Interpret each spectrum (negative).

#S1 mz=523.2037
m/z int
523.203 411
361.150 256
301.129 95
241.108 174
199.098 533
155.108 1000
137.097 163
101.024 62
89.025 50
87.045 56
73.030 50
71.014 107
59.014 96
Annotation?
Ion C22H35O14-, likely [M-H]- of C22H36O14; structure open. Likely class: Saccharolipids. Confidence 0.98. Collision energy 27.5.
Possible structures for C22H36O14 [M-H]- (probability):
CC(=CCCC(C)CC(=O)O)C(=O)OCC1OC(OC2OC(CO)C(O)C(O)C2O)C(O)C(O)C1O (in silico) 0.06
CC(CC=CCC(C)C(=O)OCC1OC(OC2(CO)OC(CO)C(O)C2O)C(O)C(O)C1O)C(=O)O (in silico) 0.04
none of these 0.90
Peak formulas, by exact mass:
m/z 59.014 C2H3O2-
m/z 71.014 C3H3O2-
m/z 73.030 C3H5O2-
m/z 87.045 C4H7O2-
m/z 89.025 C3H5O3-
m/z 101.024 C4H5O3-
m/z 137.097 C9H13O-
m/z 155.108 C9H15O2-
m/z 199.098 C10H15O4-
m/z 241.108 C12H17O5-
m/z 301.129 C14H21O7-
m/z 361.150 C16H25O9- loss of C6H10O5
m/z 523.203 C22H35O14- precursor

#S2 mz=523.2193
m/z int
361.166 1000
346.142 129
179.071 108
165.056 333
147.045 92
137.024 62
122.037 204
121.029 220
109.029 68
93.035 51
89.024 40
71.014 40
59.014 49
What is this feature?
Ion C26H35O11-, likely [M-H]- of C26H36O11; structure open. Likely class: Lignan glycosides. Confidence 0.99. Collision energy 27.5.
Possible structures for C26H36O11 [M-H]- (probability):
COc1cc(CC(CO)C(CO)Cc2ccc(OC3OC(CO)C(O)C(O)C3O)c(OC)c2)ccc1O 0.24
Secoisolariciresinol monoglucoside, COc1cc(CC(CO)C(COC2OC(CO)C(O)C(O)C2O)Cc2ccc(O)c(OC)c2)ccc1O 0.05
none of these 0.71
Peak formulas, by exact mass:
m/z 59.014 C2H3O2-
m/z 71.014 C3H3O2-
m/z 89.024 C3H5O3-
m/z 93.035 C6H5O-
m/z 109.029 C6H5O2-
m/z 121.029 C7H5O2-
m/z 122.037 C7H6O2-•
m/z 137.024 C7H5O3-
m/z 147.045 C9H7O2-
m/z 165.056 C9H9O3-
m/z 179.071 C10H11O3-
m/z 346.142 C19H22O6-•
m/z 361.166 C20H25O6- loss of C6H10O5

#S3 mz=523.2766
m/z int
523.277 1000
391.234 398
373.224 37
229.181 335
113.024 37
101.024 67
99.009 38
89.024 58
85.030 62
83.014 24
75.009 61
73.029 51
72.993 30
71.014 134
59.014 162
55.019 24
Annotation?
Ion C24H43O12-, likely [M-H]- of C24H44O12; structure open. Likely class: Fatty Acyls. Confidence 0.98. Collision energy 27.5.
Peak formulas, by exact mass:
m/z 55.019 C3H3O-
m/z 59.014 C2H3O2-
m/z 71.014 C3H3O2-
m/z 72.993 C2HO3-
m/z 73.029 C3H5O2-
m/z 75.009 C2H3O3-
m/z 83.014 C4H3O2-
m/z 85.030 C4H5O2-
m/z 89.024 C3H5O3-
m/z 99.009 C4H3O3-
m/z 101.024 C4H5O3-
m/z 113.024 C5H5O3-
m/z 229.181 C13H25O3-
m/z 373.224 C19H33O7- loss of C5H10O5
m/z 391.234 C19H35O8- loss of C5H8O4
m/z 523.277 C24H43O12- precursor

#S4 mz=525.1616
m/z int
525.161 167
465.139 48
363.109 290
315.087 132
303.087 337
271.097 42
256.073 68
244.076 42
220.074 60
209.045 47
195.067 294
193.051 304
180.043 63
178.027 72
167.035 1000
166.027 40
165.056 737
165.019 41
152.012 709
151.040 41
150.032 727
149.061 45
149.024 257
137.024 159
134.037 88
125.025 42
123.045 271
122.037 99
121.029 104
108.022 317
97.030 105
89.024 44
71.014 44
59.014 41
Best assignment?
Ion C24H29O13-, likely [M-H]- of C24H30O13; structure open. Confidence 0.97. Collision energy 27.5.
Peak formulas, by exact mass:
m/z 59.014 C2H3O2-
m/z 71.014 C3H3O2-
m/z 89.024 C3H5O3-
m/z 97.030 C5H5O2-
m/z 108.022 C6H4O2-•
m/z 121.029 C7H5O2-
m/z 123.045 C7H7O2-
m/z 125.025 C6H5O3-
m/z 137.024 C7H5O3-
m/z 149.024 C8H5O3-
m/z 149.061 C9H9O2-
m/z 150.032 C8H6O3-•
m/z 151.040 C8H7O3-
m/z 152.012 C7H4O4-•
m/z 165.019 C8H5O4-
m/z 165.056 C9H9O3-
m/z 167.035 C8H7O4-
m/z 193.051 C10H9O4-
m/z 195.067 C10H11O4-
m/z 209.045 C10H9O5-
m/z 271.097 C16H15O4-
m/z 303.087 C16H15O6-
m/z 315.087 C17H15O6-
m/z 363.109 C18H19O8- loss of C6H10O5
m/z 465.139 C22H25O11- loss of C2H4O2
m/z 525.161 C24H29O13- precursor

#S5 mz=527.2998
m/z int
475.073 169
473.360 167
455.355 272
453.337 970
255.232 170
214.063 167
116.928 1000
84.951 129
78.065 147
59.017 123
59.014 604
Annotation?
Unknown. Collision energy 27.5.

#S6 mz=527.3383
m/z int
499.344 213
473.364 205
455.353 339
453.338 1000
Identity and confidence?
Ion formula C32H47O6-; adduct and structure open. Likely class: Prenol lipids. Confidence 0.91. Collision energy 27.5.
Possible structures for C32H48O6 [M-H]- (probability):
CC1(C)CCC2(C(=O)O)CCC3(C)C(=CCC4C5(C)CCC(OC(=O)C(=O)O)C(C)(C)C5CCC43C)C2C1 0.13
none of these 0.87
Peak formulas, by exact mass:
m/z 453.338 C30H45O3- loss of C2H2O3
m/z 455.353 C30H47O3- loss of C2O3
m/z 499.344 C31H47O5- loss of CO

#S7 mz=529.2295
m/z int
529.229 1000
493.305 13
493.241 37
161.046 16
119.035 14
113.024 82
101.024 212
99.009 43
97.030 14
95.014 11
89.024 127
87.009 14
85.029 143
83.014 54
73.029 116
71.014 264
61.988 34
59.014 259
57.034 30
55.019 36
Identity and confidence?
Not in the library, but it fragments like Salvionoside B (CC1=CC(=O)CC(C)(C)C1C=CC(C)OC1OC(CO)C(O)C(O)C1OC1OCC(O)(CO)C1O) offset by +27.9949 = +CO. Likely C25H38O12, observed as [M-H]-. The scaffold is a hypothesis. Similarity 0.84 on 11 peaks. Collision energy 27.5.
Peak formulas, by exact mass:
m/z 55.019 C3H3O-
m/z 57.034 C3H5O-
m/z 59.014 C2H3O2-
m/z 71.014 C3H3O2-
m/z 73.029 C3H5O2-
m/z 83.014 C4H3O2-
m/z 85.029 C4H5O2-
m/z 87.009 C3H3O3-
m/z 89.024 C3H5O3-
m/z 95.014 C5H3O2-
m/z 99.009 C4H3O3-
m/z 101.024 C4H5O3-
m/z 113.024 C5H5O3-
m/z 529.229 C25H37O12- precursor

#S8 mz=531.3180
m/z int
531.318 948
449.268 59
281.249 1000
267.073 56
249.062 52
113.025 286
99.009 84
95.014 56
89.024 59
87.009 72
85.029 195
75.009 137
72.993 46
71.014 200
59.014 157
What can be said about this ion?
Ion C27H47O10-, likely [M-H]- of C27H48O10; structure open. Confidence 0.96. Collision energy 27.5.
Possible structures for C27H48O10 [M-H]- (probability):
CCCCCCCCC=CCCCCCCCC(=O)OCC(O)COC1OC(C(=O)O)C(O)C(O)C1O (in silico) 0.08
CCCCCCCCC=CCCCCCCCC(=O)OCC(CO)OC1OC(C(=O)O)C(O)C(O)C1O (in silico) 0.05
CCCCCCCCC=CCCCCCCCC(=O)OC(CO)COC1OC(C(=O)O)C(O)C(O)C1O (in silico) 0.04
none of these 0.83
Peak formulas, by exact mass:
m/z 59.014 C2H3O2-
m/z 71.014 C3H3O2-
m/z 72.993 C2HO3-
m/z 75.009 C2H3O3-
m/z 85.029 C4H5O2-
m/z 87.009 C3H3O3-
m/z 89.024 C3H5O3-
m/z 95.014 C5H3O2-
m/z 99.009 C4H3O3-
m/z 113.025 C5H5O3-
m/z 249.062 C9H13O8-
m/z 281.249 C18H33O2-
m/z 531.318 C27H47O10- precursor

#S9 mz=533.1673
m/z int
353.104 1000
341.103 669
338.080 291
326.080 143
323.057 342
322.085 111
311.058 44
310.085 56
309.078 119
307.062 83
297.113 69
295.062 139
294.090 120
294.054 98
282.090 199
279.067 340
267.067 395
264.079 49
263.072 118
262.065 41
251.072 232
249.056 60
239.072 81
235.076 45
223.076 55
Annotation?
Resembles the [M-H]- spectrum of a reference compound (COc1cc(C2Oc3c(OC)cc(C=CC(=O)OC4CC(O)(C(=O)O)CC(O)C4O)cc3C2CO)ccc1O, m/z 545.1664); the precursor differs by -C. Likely C26H30O12, observed as [M-H]-. Treat the relationship as a lead only. Collision energy 27.5.
Peak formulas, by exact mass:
m/z 223.076 C15H11O2-
m/z 235.076 C16H11O2-
m/z 251.072 C16H11O3-
m/z 263.072 C17H11O3-
m/z 267.067 C16H11O4-
m/z 279.067 C17H11O4-
m/z 282.090 C17H14O4-•
m/z 294.090 C18H14O4-•
m/z 295.062 C17H11O5-
m/z 297.113 C18H17O4-
m/z 322.085 C19H14O5-•
m/z 323.057 C18H11O6-
m/z 326.080 C18H14O6-•
m/z 341.103 C19H17O6- loss of C7H12O6
m/z 353.104 C20H17O6- loss of C6H12O6

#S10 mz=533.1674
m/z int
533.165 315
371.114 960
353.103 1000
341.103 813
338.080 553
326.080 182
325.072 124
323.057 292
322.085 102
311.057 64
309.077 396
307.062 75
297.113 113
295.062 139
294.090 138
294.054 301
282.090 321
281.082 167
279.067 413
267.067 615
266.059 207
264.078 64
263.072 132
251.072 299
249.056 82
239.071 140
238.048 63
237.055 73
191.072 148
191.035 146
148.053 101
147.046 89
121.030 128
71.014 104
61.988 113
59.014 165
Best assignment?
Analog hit: a known compound | COc1cc(C2Oc3c(OC)cc(C=CC(=O)OC4CC(O)(C(=O)O)CC(O)C4O)cc3C2CO)ccc1O | [M-H]- | delta -12.0000 | -C. So [M-H]- of C26H30O12. The formula is firmer than the structure. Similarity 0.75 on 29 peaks. Collision energy 27.5.
Peak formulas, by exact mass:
m/z 121.030 C7H5O2-
m/z 147.046 C9H7O2-
m/z 148.053 C9H8O2-•
m/z 191.035 C10H7O4-
m/z 237.055 C15H9O3-
m/z 239.071 C15H11O3-
m/z 251.072 C16H11O3-
m/z 263.072 C17H11O3-
m/z 267.067 C16H11O4-
m/z 279.067 C17H11O4-
m/z 282.090 C17H14O4-•
m/z 294.054 C17H10O5-•
m/z 294.090 C18H14O4-•
m/z 295.062 C17H11O5-
m/z 297.113 C18H17O4-
m/z 307.062 C18H11O5-
m/z 309.077 C18H13O5-
m/z 311.057 C17H11O6-
m/z 322.085 C19H14O5-•
m/z 323.057 C18H11O6-
m/z 326.080 C18H14O6-•
m/z 341.103 C19H17O6- loss of C7H12O6
m/z 353.103 C20H17O6- loss of C6H12O6
m/z 371.114 C20H19O7- loss of C6H10O5
m/z 533.165 C26H29O12- precursor

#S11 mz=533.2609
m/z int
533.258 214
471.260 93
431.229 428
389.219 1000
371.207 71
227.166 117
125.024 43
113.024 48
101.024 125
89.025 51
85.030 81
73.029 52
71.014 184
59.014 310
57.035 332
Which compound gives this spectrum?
Ion C25H41O12-, likely [M-H]- of C25H42O12; structure open. Confidence 0.93. Collision energy 27.5.
Peak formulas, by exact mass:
m/z 57.035 C3H5O-
m/z 59.014 C2H3O2-
m/z 71.014 C3H3O2-
m/z 73.029 C3H5O2-
m/z 85.030 C4H5O2-
m/z 89.025 C3H5O3-
m/z 101.024 C4H5O3-
m/z 113.024 C5H5O3-
m/z 125.024 C6H5O3-
m/z 371.207 C19H31O7- loss of C6H10O5
m/z 389.219 C19H33O8- loss of C6H8O4
m/z 431.229 C21H35O9- loss of C4H6O3
m/z 471.260 C24H39O9- loss of CH2O3
m/z 533.258 C25H41O12- precursor

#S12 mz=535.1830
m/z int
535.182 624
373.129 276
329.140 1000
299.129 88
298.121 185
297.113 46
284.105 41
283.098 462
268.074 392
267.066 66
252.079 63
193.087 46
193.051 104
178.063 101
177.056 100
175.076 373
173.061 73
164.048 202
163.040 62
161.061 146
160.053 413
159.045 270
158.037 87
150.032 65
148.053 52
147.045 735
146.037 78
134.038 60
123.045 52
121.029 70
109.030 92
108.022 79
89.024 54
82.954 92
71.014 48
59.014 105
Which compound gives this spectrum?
Ion C26H31O12-, likely [M-H]- of C26H32O12; structure open. Likely class: Lignan glycosides. Confidence 0.96. Collision energy 27.5.
Peak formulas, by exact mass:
m/z 59.014 C2H3O2-
m/z 71.014 C3H3O2-
m/z 89.024 C3H5O3-
m/z 109.030 C6H5O2-
m/z 121.029 C7H5O2-
m/z 123.045 C7H7O2-
m/z 147.045 C9H7O2-
m/z 159.045 C10H7O2-
m/z 160.053 C10H8O2-•
m/z 161.061 C10H9O2-
m/z 163.040 C9H7O3-
m/z 164.048 C9H8O3-•
m/z 173.061 C11H9O2-
m/z 175.076 C11H11O2-
m/z 177.056 C10H9O3-
m/z 178.063 C10H10O3-•
m/z 193.051 C10H9O4-
m/z 193.087 C11H13O3-
m/z 267.066 C16H11O4-
m/z 268.074 C16H12O4-•
m/z 283.098 C17H15O4-
m/z 297.113 C18H17O4-
m/z 298.121 C18H18O4-•
m/z 299.129 C18H19O4-
m/z 329.140 C19H21O5-
m/z 373.129 C20H21O7- loss of C6H10O5
m/z 535.182 C26H31O12- precursor

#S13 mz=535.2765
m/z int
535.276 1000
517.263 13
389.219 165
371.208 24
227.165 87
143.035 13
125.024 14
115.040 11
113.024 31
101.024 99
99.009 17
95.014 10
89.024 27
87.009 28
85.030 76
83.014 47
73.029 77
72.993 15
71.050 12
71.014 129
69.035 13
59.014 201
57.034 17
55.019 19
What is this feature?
Ion C25H43O12-, likely [M-H]- of C25H44O12; structure open. Confidence 0.93. Collision energy 27.5.
Peak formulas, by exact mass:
m/z 55.019 C3H3O-
m/z 57.034 C3H5O-
m/z 59.014 C2H3O2-
m/z 69.035 C4H5O-
m/z 71.014 C3H3O2-
m/z 71.050 C4H7O-
m/z 72.993 C2HO3-
m/z 73.029 C3H5O2-
m/z 83.014 C4H3O2-
m/z 85.030 C4H5O2-
m/z 87.009 C3H3O3-
m/z 89.024 C3H5O3-
m/z 95.014 C5H3O2-
m/z 99.009 C4H3O3-
m/z 101.024 C4H5O3-
m/z 113.024 C5H5O3-
m/z 115.040 C5H7O3-
m/z 125.024 C6H5O3-
m/z 143.035 C6H7O4-
m/z 227.165 C13H23O3-
m/z 371.208 C19H31O7- loss of C6H12O5
m/z 389.219 C19H33O8- loss of C6H10O4
m/z 517.263 C25H41O11- loss of H2O
m/z 535.276 C25H43O12- precursor

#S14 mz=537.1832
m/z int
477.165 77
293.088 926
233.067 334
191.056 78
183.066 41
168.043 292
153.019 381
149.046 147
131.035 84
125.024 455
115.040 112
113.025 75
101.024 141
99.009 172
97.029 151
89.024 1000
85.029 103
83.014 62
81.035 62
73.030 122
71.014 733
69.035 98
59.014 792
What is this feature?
Ion C22H33O15-, likely [M+CH3COO]- of C20H30O13; structure open. Likely class: Organooxygen compounds. Confidence 0.97. Collision energy 27.5.
Possible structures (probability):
Kelampayoside A, COc1cc(OC2OC(COC3OCC(O)(CO)C3O)C(O)C(O)C2O)cc(OC)c1OC as [M+CH3COO]- 0.13
COc1cc(COC2OC(COC3OCC(O)(CO)C3O)C(O)C(O)C2O)cc(OC)c1OC as [M+HCOO]- 0.03
COc1cc(OC)c(OC2OC(COC3OCC(O)(CO)C3O)C(O)C(O)C2O)c(OC)c1 as [M+CH3COO]- 0.03
none of these 0.81
Peak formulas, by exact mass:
m/z 59.014 C2H3O2-
m/z 69.035 C4H5O-
m/z 71.014 C3H3O2-
m/z 73.030 C3H5O2-
m/z 81.035 C5H5O-
m/z 83.014 C4H3O2-
m/z 85.029 C4H5O2-
m/z 89.024 C3H5O3-
m/z 97.029 C5H5O2-
m/z 99.009 C4H3O3-
m/z 101.024 C4H5O3-
m/z 113.025 C5H5O3-
m/z 115.040 C5H7O3-
m/z 125.024 C6H5O3-
m/z 131.035 C5H7O4-
m/z 149.046 C5H9O5-
m/z 153.019 C7H5O4-
m/z 168.043 C8H8O4-•
m/z 183.066 C9H11O4-
m/z 191.056 C7H11O6-
m/z 233.067 C9H13O7-
m/z 293.088 C11H17O9-

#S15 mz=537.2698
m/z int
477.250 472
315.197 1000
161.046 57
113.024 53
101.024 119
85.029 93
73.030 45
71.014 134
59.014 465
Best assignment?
Ion formula C28H41O10-; adduct and structure open. Likely class: Prenol lipids. Confidence 0.98. Collision energy 27.5.
Peak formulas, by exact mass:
m/z 59.014 C2H3O2-
m/z 71.014 C3H3O2-
m/z 73.030 C3H5O2-
m/z 85.029 C4H5O2-
m/z 101.024 C4H5O3-
m/z 113.024 C5H5O3-
m/z 161.046 C6H9O5-
m/z 315.197 C20H27O3-
m/z 477.250 C26H37O8- loss of C2H4O2

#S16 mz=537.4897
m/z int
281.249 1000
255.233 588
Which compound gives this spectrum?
Ion formula C34H65O4-; adduct and structure open. Likely class: Fatty Acyls. Confidence 0.99. Collision energy 27.5.
Peak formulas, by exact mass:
m/z 255.233 C16H31O2-
m/z 281.249 C18H33O2-

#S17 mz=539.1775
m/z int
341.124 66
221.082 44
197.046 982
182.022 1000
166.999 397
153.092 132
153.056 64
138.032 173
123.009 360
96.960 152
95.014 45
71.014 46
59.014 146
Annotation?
Ion C25H31O13-, likely [M-H]- of C25H32O13; structure open. Likely class: Tannins. Confidence 0.99. Collision energy 27.5.
Peak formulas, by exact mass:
m/z 59.014 C2H3O2-
m/z 71.014 C3H3O2-
m/z 95.014 C5H3O2-
m/z 138.032 C7H6O3-•
m/z 153.056 C8H9O3-
m/z 153.092 C9H13O2-
m/z 182.022 C8H6O5-•
m/z 197.046 C9H9O5-
m/z 221.082 C12H13O4-
m/z 341.124 C16H21O8- loss of C9H10O5

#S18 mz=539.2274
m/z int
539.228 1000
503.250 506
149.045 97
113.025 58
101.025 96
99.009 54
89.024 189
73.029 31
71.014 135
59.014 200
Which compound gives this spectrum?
Ion C24H40ClO11-, likely [M+Cl]- of C24H40O11; structure open. Confidence 0.97. Collision energy 27.5.
Peak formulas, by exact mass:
m/z 59.014 C2H3O2-
m/z 71.014 C3H3O2-
m/z 73.029 C3H5O2-
m/z 89.024 C3H5O3-
m/z 99.009 C4H3O3-
m/z 101.025 C4H5O3-
m/z 113.025 C5H5O3-
m/z 149.045 C5H9O5-
m/z 503.250 C24H39O11- loss of HCl
m/z 539.228 C24H40ClO11- precursor

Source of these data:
Organism listed for the study: Manihot esculenta
Acquired on: Q Exactive
Project: Reference metabolome of Manihot esculenta, several tissues, redundant spectra removed
